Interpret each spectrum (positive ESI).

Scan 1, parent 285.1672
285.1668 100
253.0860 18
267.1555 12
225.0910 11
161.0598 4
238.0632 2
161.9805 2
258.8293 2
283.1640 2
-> Unassigned. RT = 1.7 min

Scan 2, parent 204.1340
204.1345 100 precursor
71.0494 46 C4H7O+
130.0971 22 C5H12N3O+ (C3H6O2 lost)
145.0857 12 C7H13O3+ (CH5N3 lost)
176.1034 9 C6H14N3O3+ (C2H4 lost)
60.0560 8
162.1126 7 C7H16NO3+ (CH2N2 lost)
98.0598 6 C5H8NO+
158.1173 6
144.1017 5 C7H14NO2+ (CH4N2O lost)
187.1083 5 C8H15N2O3+ (NH3 lost)
117.0547 5 C5H9O3+ (C3H9N3 lost)
158.1294 4 C7H16N3O+ (CH2O2 lost)
186.1240 4 C8H16N3O2+ (H2O lost)
99.0439 4 C5H7O2+
138.0562 3
88.0757 3 C4H10NO+
70.0656 3 C4H8N+
-> Ion C8H18N3O3+, likely [M+H]+ of C8H17N3O3; structure open. (p = 0.97). RT = 0.5 min.
Possible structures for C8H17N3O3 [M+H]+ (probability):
CCOC(=O)C(O)CCCNC(=N)N (in silico) (19%)
none of these (81%)

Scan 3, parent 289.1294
289.1292 100 precursor
230.0810 77 C13H12NO3+ (CH5N3 lost)
212.0705 16 C13H10NO2+ (CH7N3O lost)
60.0560 12
271.1190 5 C14H15N4O2+ (H2O lost)
-> Tentative composition C14H17N4O3+. (p = 0.63). RT = 0.6 min

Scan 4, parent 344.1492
211.0751 100 C14H11O2+
344.1488 73 precursor
285.1115 25 C17H17O4+ (C2H5NO lost)
263.1060 12 C18H15O2+ (CH7NO3 lost)
225.0899 9 C15H13O2+
273.0911 8 C19H13O2+ (H9NO3 lost)
236.2663 4
331.9459 4
70.0289 4 C3H4NO+
-> Tentative composition C19H22NO5+. (p = 0.84). RT = 1.7 min

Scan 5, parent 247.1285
86.0965 100 C5H12N+
201.1230 59 C9H17N2O3+ (CH2O2 lost)
132.1020 33 C6H14NO2+
70.0290 25 C3H4NO+
74.0239 23 C2H4NO2+
124.0868 13
215.0882 13
229.0026 9
177.0630 7
102.0086 7
167.1549 6
89.8973 6
82.9038 6
-> Ion C10H19N2O5+, likely [M+H]+ of C10H18N2O5; structure open. (p = 0.96). RT = 0.7 min.
Possible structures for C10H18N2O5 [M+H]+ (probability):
beta-Aspartylleucine, CC(C)CC(NC(=O)CC(N)C(=O)O)C(=O)O (43%)
Asp-Ile, CCC(C)C(NC(=O)C(N)CC(=O)O)C(=O)O (3%)
none of these (54%)

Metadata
Source given for the study: environmental samples
Mass spectrometer: Q Exactive
Preparation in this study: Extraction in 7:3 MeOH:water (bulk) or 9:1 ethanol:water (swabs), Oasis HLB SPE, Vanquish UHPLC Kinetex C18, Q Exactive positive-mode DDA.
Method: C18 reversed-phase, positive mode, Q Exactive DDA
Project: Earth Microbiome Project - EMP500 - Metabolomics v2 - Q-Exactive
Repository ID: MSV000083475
